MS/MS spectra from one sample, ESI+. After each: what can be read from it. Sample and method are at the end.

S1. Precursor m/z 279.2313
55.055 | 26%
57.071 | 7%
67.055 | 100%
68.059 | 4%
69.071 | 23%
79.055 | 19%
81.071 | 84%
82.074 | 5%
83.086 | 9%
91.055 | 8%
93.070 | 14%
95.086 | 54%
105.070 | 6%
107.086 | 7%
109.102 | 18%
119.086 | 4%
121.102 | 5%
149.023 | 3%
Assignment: Ion formula C18H31O2+; adduct and structure open. May be an in-source fragment. (p = 1.00). Retention time: 1 s.
Fragment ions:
- 55.055: C4H7+
- 57.071: C4H9+
- 67.055: C5H7+
- 69.071: C5H9+
- 79.055: C6H7+
- 81.071: C6H9+
- 83.086: C6H11+
- 91.055: C7H7+
- 93.070: C7H9+
- 95.086: C7H11+
- 105.070: C8H9+
- 107.086: C8H11+
- 109.102: C8H13+
- 119.086: C9H11+
- 121.102: C9H13+

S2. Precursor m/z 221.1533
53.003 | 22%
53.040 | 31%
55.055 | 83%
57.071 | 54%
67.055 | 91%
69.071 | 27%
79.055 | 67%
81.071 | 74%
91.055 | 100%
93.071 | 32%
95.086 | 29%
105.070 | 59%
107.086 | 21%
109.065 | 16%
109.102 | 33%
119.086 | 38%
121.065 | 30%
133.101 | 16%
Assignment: Ion formula C14H21O2+; adduct and structure open. (p = 0.99). Retention time: 3 s.
Fragment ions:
- 53.003: C3HO+
- 53.040: C4H5+
- 55.055: C4H7+
- 57.071: C4H9+
- 67.055: C5H7+
- 69.071: C5H9+
- 79.055: C6H7+
- 81.071: C6H9+
- 91.055: C7H7+
- 93.071: C7H9+
- 95.086: C7H11+
- 105.070: C8H9+
- 107.086: C8H11+
- 109.065: C7H9O+
- 109.102: C8H13+
- 119.086: C9H11+
- 121.065: C8H9O+
- 133.101: C10H13+

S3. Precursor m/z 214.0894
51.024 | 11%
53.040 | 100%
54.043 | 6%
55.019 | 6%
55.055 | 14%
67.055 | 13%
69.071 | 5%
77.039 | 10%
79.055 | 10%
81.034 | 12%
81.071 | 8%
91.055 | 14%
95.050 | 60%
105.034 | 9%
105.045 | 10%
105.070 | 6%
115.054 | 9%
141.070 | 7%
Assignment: Ion formula C10H16NO2S+; adduct and structure open. (p = 0.98). Retention time: 7 s.
Fragment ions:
- 51.024: C4H3+
- 53.040: C4H5+
- 55.019: C3H3O+
- 55.055: C4H7+
- 67.055: C5H7+
- 69.071: C5H9+
- 77.039: C6H5+
- 79.055: C6H7+
- 81.034: C5H5O+
- 81.071: C6H9+
- 91.055: C7H7+
- 95.050: C6H7O+
- 105.034: C7H5O+
- 105.070: C8H9+
- 115.054: C9H7+

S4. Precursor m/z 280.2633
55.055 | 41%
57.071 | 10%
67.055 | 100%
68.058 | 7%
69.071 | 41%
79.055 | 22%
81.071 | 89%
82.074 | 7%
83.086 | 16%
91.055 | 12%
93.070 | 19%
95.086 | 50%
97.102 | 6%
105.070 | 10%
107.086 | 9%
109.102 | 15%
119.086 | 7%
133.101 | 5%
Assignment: Ion formula C18H34NO+; adduct and structure open. Likely class: Fatty Acyls. (p = 1.00). Retention time: 11 s.
Fragment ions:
- 55.055: C4H7+
- 57.071: C4H9+
- 67.055: C5H7+
- 69.071: C5H9+
- 79.055: C6H7+
- 81.071: C6H9+
- 83.086: C6H11+
- 91.055: C7H7+
- 93.070: C7H9+
- 95.086: C7H11+
- 97.102: C7H13+
- 105.070: C8H9+
- 107.086: C8H11+
- 109.102: C8H13+
- 119.086: C9H11+
- 133.101: C10H13+

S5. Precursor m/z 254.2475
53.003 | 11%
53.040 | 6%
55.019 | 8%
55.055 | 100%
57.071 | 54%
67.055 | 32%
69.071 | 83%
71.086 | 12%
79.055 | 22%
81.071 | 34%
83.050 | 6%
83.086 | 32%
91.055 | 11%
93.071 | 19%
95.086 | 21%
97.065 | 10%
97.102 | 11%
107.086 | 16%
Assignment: Ion formula C16H32NO+; adduct and structure open. (p = 1.00). Retention time: 12 s.
Fragment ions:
- 53.003: C3HO+
- 53.040: C4H5+
- 55.019: C3H3O+
- 55.055: C4H7+
- 57.071: C4H9+
- 67.055: C5H7+
- 69.071: C5H9+
- 71.086: C5H11+
- 79.055: C6H7+
- 81.071: C6H9+
- 83.050: C5H7O+
- 83.086: C6H11+
- 91.055: C7H7+
- 93.071: C7H9+
- 95.086: C7H11+
- 97.065: C6H9O+
- 97.102: C7H13+
- 107.086: C8H11+

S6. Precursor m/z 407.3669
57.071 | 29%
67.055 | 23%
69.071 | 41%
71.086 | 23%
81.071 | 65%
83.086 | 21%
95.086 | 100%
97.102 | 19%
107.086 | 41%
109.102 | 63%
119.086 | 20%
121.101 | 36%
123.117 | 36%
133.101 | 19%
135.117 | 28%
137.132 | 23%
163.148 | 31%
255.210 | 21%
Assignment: Ion formula C30H47+; adduct and structure open. (p = 0.97). Retention time: 13 s.
Fragment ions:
- 57.071: C4H9+
- 67.055: C5H7+
- 69.071: C5H9+
- 71.086: C5H11+
- 81.071: C6H9+
- 83.086: C6H11+
- 95.086: C7H11+
- 97.102: C7H13+
- 107.086: C8H11+
- 109.102: C8H13+
- 119.086: C9H11+
- 121.101: C9H13+
- 123.117: C9H15+
- 133.101: C10H13+
- 135.117: C10H15+
- 137.132: C10H17+

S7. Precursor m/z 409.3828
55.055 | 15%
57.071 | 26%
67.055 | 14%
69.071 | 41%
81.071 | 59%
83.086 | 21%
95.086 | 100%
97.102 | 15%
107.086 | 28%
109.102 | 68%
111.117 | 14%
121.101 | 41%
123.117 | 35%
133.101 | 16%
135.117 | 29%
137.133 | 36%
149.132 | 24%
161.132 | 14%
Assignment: Ion formula C30H49+; adduct and structure open. (p = 1.00). Retention time: 16 s.
Fragment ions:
- 55.055: C4H7+
- 57.071: C4H9+
- 67.055: C5H7+
- 69.071: C5H9+
- 81.071: C6H9+
- 83.086: C6H11+
- 95.086: C7H11+
- 97.102: C7H13+
- 107.086: C8H11+
- 109.102: C8H13+
- 111.117: C8H15+
- 121.101: C9H13+
- 123.117: C9H15+
- 133.101: C10H13+
- 135.117: C10H15+
- 137.133: C10H17+

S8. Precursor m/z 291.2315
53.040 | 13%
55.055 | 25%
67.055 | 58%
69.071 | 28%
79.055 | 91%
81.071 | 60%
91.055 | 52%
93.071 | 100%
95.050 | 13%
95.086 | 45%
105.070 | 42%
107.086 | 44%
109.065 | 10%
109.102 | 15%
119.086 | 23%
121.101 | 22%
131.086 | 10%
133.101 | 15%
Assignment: Ion formula C19H31O2+; adduct and structure open. Likely class: Fatty Acyls. (p = 1.00). Retention time: 18 s.
Fragment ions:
- 53.040: C4H5+
- 55.055: C4H7+
- 67.055: C5H7+
- 69.071: C5H9+
- 79.055: C6H7+
- 81.071: C6H9+
- 91.055: C7H7+
- 93.071: C7H9+
- 95.050: C6H7O+
- 95.086: C7H11+
- 105.070: C8H9+
- 107.086: C8H11+
- 109.065: C7H9O+
- 109.102: C8H13+
- 119.086: C9H11+
- 121.101: C9H13+
- 131.086: C10H11+
- 133.101: C10H13+

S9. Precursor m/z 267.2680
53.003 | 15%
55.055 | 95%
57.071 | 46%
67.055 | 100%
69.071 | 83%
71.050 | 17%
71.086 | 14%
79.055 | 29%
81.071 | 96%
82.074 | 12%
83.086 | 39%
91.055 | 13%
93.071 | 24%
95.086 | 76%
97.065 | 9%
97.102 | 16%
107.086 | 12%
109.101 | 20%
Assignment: Ion formula C18H35O+; adduct and structure open. Likely class: Fatty Acyls. (p = 1.00). Retention time: 25 s.
Fragment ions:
- 55.055: C4H7+
- 57.071: C4H9+
- 67.055: C5H7+
- 69.071: C5H9+
- 71.050: C4H7O+
- 71.086: C5H11+
- 79.055: C6H7+
- 81.071: C6H9+
- 83.086: C6H11+
- 93.071: C7H9+
- 95.086: C7H11+
- 97.065: C6H9O+
- 97.102: C7H13+
- 107.086: C8H11+
- 109.101: C8H13+

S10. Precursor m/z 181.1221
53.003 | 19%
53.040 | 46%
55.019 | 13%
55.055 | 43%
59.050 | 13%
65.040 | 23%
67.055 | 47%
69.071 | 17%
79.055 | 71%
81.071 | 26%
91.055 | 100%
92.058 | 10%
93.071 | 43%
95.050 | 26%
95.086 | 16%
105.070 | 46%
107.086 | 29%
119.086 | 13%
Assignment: Likely formula C11H16O2 ([M+H]+, ion C11H17O2+). (p = 0.99). Retention time: 26 s.
Fragment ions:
- 53.003: C3HO+
- 53.040: C4H5+
- 55.019: C3H3O+
- 55.055: C4H7+
- 59.050: C3H7O+
- 65.040: C5H5+
- 67.055: C5H7+
- 69.071: C5H9+
- 79.055: C6H7+
- 81.071: C6H9+
- 91.055: C7H7+
- 93.071: C7H9+
- 95.050: C6H7O+
- 95.086: C7H11+
- 105.070: C8H9+
- 107.086: C8H11+
- 119.086: C9H11+
Candidates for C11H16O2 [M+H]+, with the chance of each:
- 13% Dihydroactinidiolide, CC1(C)CCCC2(C)OC(=O)C=C12
- 6% 5-methyl-6-[(1E,3E)-penta-1,3-dienyl]oxan-2-one, CC=CC=CC1OC(=O)CCC1C
- 5% C=C(C)C1CC(=O)C2(C)OC2(C)C1
- 3% 6,6,8-trimethyl-2-oxabicyclo[3.3.1]non-7-en-3-one, CC1=CC(C)(C)C2CC(=O)OC1C2
- 73% something else

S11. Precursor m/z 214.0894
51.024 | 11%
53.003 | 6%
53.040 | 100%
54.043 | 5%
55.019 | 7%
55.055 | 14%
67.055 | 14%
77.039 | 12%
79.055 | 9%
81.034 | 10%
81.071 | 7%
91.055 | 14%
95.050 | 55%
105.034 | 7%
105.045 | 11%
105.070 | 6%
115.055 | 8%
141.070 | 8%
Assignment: Ion formula C10H16NO2S+; adduct and structure open. (p = 0.98). Retention time: 27 s.
Fragment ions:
- 51.024: C4H3+
- 53.003: C3HO+
- 53.040: C4H5+
- 55.019: C3H3O+
- 55.055: C4H7+
- 67.055: C5H7+
- 77.039: C6H5+
- 79.055: C6H7+
- 81.034: C5H5O+
- 81.071: C6H9+
- 91.055: C7H7+
- 95.050: C6H7O+
- 105.034: C7H5O+
- 105.070: C8H9+
- 115.055: C9H7+

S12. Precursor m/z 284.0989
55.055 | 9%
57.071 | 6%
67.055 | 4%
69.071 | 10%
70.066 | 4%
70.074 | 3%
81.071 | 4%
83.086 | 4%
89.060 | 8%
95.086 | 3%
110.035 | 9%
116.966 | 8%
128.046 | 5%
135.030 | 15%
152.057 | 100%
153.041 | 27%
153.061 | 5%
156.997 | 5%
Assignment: Likely formula C10H13N5O5 ([M+H]+, ion C10H14N5O5+). Likely class: Purine nucleosides. (p = 0.94). Retention time: 56 s.
Fragment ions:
- 55.055: C4H7+
- 57.071: C4H9+
- 67.055: C5H7+
- 69.071: C5H9+
- 89.060: C4H9O2+
- 110.035: C4H4N3O+
- 128.046: C4H6N3O2+
- 152.057: C4H10NO5+
- 153.041: C5H5N4O2+
Candidates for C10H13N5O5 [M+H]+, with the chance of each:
- 41% Guanosine, Nc1nc2c(ncn2C2OC(CO)C(O)C2O)c(=O)[nH]1
- 59% something else

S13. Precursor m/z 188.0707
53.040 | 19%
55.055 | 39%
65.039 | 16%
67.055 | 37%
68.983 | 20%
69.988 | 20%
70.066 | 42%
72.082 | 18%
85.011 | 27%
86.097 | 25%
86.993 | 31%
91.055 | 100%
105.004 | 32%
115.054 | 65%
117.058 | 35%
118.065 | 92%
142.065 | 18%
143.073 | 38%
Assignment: Ion formula C11H10NO2+; adduct and structure open. (p = 0.99). Retention time: 57 s.
Fragment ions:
- 53.040: C4H5+
- 65.039: C5H5+
- 67.055: C5H7+
- 91.055: C7H7+
- 115.054: C9H7+
- 117.058: C8H7N+•
- 118.065: C8H8N+
- 142.065: C10H8N+
- 143.073: C10H9N+•

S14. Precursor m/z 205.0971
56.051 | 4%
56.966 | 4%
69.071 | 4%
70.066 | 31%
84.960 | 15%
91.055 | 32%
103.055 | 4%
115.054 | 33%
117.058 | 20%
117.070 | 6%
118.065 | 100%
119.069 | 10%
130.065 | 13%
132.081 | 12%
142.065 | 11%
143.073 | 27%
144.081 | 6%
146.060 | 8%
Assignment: Likely formula C11H12N2O2 ([M+H]+, ion C11H13N2O2+). (p = 0.95). Retention time: 58 s.
Fragment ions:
- 56.051: C3H6N+
- 70.066: C4H8N+
- 91.055: C7H7+
- 115.054: C9H7+
- 117.058: C8H7N+•
- 117.070: C9H9+
- 118.065: C8H8N+
- 130.065: C9H8N+
- 132.081: C9H10N+
- 142.065: C10H8N+
- 143.073: C10H9N+•
- 144.081: C10H10N+
Candidates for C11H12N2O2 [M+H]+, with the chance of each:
- 30% Tryptophan, NC(Cc1c[nH]c2ccccc12)C(=O)O
- 70% something else

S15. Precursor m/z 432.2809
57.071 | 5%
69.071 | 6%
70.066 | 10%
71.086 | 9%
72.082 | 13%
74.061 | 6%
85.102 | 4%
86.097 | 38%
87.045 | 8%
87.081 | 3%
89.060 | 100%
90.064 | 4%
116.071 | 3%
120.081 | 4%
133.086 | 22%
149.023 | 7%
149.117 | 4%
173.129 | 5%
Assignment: Ion formula C18H42NO10+; adduct and structure open. Likely class: Organooxygen compounds. (p = 1.00). Retention time: 70 s.
Fragment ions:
- 57.071: C4H9+
- 69.071: C5H9+
- 71.086: C5H11+
- 85.102: C6H13+
- 87.045: C4H7O2+
- 89.060: C4H9O2+
- 133.086: C6H13O3+
- 149.023: C8H5O3+

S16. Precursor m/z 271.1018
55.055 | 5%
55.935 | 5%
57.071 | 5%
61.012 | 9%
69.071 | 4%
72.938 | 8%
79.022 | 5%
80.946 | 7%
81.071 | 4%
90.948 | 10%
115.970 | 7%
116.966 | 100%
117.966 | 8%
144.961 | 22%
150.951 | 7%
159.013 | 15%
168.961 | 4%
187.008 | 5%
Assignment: No annotation. Retention time: 83 s.

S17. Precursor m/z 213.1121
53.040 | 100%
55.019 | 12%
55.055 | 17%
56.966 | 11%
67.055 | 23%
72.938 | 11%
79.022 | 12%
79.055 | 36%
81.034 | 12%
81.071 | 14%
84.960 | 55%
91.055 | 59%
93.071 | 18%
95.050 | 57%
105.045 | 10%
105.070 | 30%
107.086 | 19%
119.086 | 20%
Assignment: Likely formula C11H16O4 ([M+H]+, ion C11H17O4+). (p = 0.98). Retention time: 96 s.
Fragment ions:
- 53.040: C4H5+
- 55.019: C3H3O+
- 55.055: C4H7+
- 67.055: C5H7+
- 79.055: C6H7+
- 81.034: C5H5O+
- 81.071: C6H9+
- 91.055: C7H7+
- 93.071: C7H9+
- 95.050: C6H7O+
- 105.070: C8H9+
- 107.086: C8H11+
- 119.086: C9H11+

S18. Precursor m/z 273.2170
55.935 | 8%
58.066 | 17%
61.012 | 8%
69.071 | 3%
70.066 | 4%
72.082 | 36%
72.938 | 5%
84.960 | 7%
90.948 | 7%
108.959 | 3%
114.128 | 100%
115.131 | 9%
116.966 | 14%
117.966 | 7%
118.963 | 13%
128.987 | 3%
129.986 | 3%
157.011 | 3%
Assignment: Likely formula C14H28N2O3 ([M+H]+, ion C14H29N2O3+). Likely class: Carboxylic acids and derivatives. (p = 0.98). Retention time: 111 s.
Fragment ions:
- 58.066: C3H8N+
- 72.082: C4H10N+
- 114.128: C7H16N+

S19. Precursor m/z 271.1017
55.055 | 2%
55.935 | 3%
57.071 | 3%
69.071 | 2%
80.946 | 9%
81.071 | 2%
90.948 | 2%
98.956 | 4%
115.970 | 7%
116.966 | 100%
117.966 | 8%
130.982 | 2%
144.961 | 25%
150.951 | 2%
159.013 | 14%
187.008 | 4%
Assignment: No confident match or formula. Retention time: 191 s.

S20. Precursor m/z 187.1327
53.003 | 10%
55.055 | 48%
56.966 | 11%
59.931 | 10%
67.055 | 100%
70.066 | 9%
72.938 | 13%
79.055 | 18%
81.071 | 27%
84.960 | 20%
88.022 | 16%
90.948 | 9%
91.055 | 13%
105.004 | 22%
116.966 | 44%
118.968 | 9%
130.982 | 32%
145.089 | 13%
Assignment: Likely formula C10H18O3 ([M+H]+, ion C10H19O3+). (p = 0.95). Retention time: 193 s.
Fragment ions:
- 53.003: C3HO+
- 55.055: C4H7+
- 67.055: C5H7+
- 79.055: C6H7+
- 81.071: C6H9+
- 91.055: C7H7+

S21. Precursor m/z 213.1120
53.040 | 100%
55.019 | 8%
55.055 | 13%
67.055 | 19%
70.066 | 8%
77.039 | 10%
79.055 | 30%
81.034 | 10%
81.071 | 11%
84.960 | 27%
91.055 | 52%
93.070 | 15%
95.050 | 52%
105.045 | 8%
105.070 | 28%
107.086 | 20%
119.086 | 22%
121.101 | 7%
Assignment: Likely formula C11H16O4 ([M+H]+, ion C11H17O4+). (p = 0.98). Retention time: 216 s.
Fragment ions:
- 53.040: C4H5+
- 55.019: C3H3O+
- 55.055: C4H7+
- 67.055: C5H7+
- 77.039: C6H5+
- 79.055: C6H7+
- 81.034: C5H5O+
- 81.071: C6H9+
- 91.055: C7H7+
- 93.070: C7H9+
- 95.050: C6H7O+
- 105.070: C8H9+
- 107.086: C8H11+
- 119.086: C9H11+
- 121.101: C9H13+

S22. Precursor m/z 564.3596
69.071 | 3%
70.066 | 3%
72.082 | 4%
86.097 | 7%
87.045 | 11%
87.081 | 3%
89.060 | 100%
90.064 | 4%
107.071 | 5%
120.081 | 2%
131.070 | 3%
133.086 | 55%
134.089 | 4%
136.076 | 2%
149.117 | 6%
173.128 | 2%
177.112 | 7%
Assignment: dodecaethylene glycol, OCCOCCOCCOCCOCCOCCOCCOCCOCCOCCOCCOCCO; C24H50O13, [M+NH4]+. No standard was run. (p = 0.94). Retention time: 240 s.
Fragment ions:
- 87.045: C4H7O2+
- 89.060: C4H9O2+
- 107.071: C4H11O3+
- 133.086: C6H13O3+
- 149.117: C7H17O3+
Candidates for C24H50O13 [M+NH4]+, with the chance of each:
- 94% dodecaethylene glycol, OCCOCCOCCOCCOCCOCCOCCOCCOCCOCCOCCOCCO
- 6% something else

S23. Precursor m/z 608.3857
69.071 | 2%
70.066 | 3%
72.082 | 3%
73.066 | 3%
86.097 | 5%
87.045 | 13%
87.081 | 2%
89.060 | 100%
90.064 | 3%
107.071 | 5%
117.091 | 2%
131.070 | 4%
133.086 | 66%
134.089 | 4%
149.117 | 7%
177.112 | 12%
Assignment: HO-PEG13-OH, OCCOCCOCCOCCOCCOCCOCCOCCOCCOCCOCCOCCOCCO; C26H54O14, [M+NH4]+. No standard was run. (p = 0.97). Retention time: 246 s.
Fragment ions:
- 87.045: C4H7O2+
- 89.060: C4H9O2+
- 107.071: C4H11O3+
- 133.086: C6H13O3+
- 149.117: C7H17O3+
Candidates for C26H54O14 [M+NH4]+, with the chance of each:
- 97% HO-PEG13-OH, OCCOCCOCCOCCOCCOCCOCCOCCOCCOCCOCCOCCOCCO
- 3% something else

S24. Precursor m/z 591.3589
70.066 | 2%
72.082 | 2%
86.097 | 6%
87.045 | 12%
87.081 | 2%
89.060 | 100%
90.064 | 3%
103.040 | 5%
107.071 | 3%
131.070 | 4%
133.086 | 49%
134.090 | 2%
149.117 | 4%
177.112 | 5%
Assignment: HO-PEG13-OH, OCCOCCOCCOCCOCCOCCOCCOCCOCCOCCOCCOCCOCCO; C26H54O14, [M+H]+. No standard was run. Likely class: Organooxygen compounds. (p = 0.96). Retention time: 247 s.
Fragment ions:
- 87.045: C4H7O2+
- 89.060: C4H9O2+
- 103.040: C4H7O3+
- 133.086: C6H13O3+
- 149.117: C7H17O3+
Candidates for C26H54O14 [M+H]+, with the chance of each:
- 96% HO-PEG13-OH, OCCOCCOCCOCCOCCOCCOCCOCCOCCOCCOCCOCCOCCO
- 4% something else

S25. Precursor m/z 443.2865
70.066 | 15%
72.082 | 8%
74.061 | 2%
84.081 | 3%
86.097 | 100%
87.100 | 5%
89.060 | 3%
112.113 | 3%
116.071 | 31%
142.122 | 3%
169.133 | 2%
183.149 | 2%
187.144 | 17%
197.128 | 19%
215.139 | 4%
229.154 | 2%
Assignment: Likely formula C21H38N4O6 ([M+H]+, ion C21H39N4O6+). (p = 0.94). Retention time: 259 s.
Fragment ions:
- 70.066: C4H8N+
- 72.082: C4H10N+
- 86.097: C5H12N+
- 116.071: C5H10NO2+

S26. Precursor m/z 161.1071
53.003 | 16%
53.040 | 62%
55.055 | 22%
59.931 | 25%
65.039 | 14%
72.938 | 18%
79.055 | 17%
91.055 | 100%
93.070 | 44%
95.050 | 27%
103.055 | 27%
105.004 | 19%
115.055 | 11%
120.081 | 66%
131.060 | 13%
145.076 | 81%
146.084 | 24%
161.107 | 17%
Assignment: Ion formula C10H13N2+; adduct and structure open. (p = 0.95). Retention time: 271 s.
Fragment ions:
- 53.040: C4H5+
- 55.055: C4H7+
- 65.039: C5H5+
- 79.055: C6H7+
- 91.055: C7H7+
- 93.070: C7H9+
- 103.055: C8H7+
- 115.055: C9H7+
- 120.081: C8H10N+
- 131.060: C8H7N2+
- 146.084: C9H10N2+•
- 161.107: C10H13N2+ (precursor)

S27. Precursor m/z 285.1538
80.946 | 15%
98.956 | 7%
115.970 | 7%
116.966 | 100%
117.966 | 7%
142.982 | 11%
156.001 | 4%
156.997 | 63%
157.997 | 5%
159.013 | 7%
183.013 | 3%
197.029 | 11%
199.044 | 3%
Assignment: No confident match or formula. Retention time: 272 s.

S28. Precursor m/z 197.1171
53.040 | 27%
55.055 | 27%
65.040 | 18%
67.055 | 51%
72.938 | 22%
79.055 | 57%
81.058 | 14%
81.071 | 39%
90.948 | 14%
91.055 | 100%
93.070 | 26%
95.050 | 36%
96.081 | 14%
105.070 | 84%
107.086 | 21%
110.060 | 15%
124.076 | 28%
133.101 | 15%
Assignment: Likely formula C11H16O3 ([M+H]+, ion C11H17O3+). (p = 0.94). Retention time: 274 s.
Fragment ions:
- 53.040: C4H5+
- 55.055: C4H7+
- 65.040: C5H5+
- 67.055: C5H7+
- 79.055: C6H7+
- 81.071: C6H9+
- 91.055: C7H7+
- 93.070: C7H9+
- 95.050: C6H7O+
- 105.070: C8H9+
- 107.086: C8H11+
- 133.101: C10H13+
Candidates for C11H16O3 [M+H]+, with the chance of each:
- 15% Loliolide, CC1(C)CC(O)CC2(C)OC(=O)C=C12
- 85% something else

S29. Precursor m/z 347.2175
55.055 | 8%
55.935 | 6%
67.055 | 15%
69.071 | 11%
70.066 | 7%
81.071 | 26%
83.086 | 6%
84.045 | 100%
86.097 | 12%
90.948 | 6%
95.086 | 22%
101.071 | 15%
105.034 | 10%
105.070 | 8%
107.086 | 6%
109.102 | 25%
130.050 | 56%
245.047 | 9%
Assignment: Likely formula C16H30N2O6 ([M+H]+, ion C16H31N2O6+). (p = 0.93). Retention time: 290 s.
Fragment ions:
- 55.055: C4H7+
- 67.055: C5H7+
- 69.071: C5H9+
- 70.066: C4H8N+
- 81.071: C6H9+
- 83.086: C6H11+
- 84.045: C4H6NO+
- 86.097: C5H12N+
- 95.086: C7H11+
- 101.071: C4H9N2O+
- 105.034: C7H5O+
- 105.070: C8H9+
- 107.086: C8H11+
- 109.102: C8H13+
- 130.050: C5H8NO3+

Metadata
Species: Desmonostoc muscorum
Mass spectrometer: Q Exactive Focus
Preparation in this study: SPE fractionation with n-hexane, ethyl acetate and methanol; analysed on a Q Exactive Focus.
Strain: LEGE 12446
Material: cyanobacterial biomass extract
Method: Q Exactive Focus
Dataset: Desmonostoc muscorum LEGE 12446
Keywords: Cyanobacteria, Natural Products
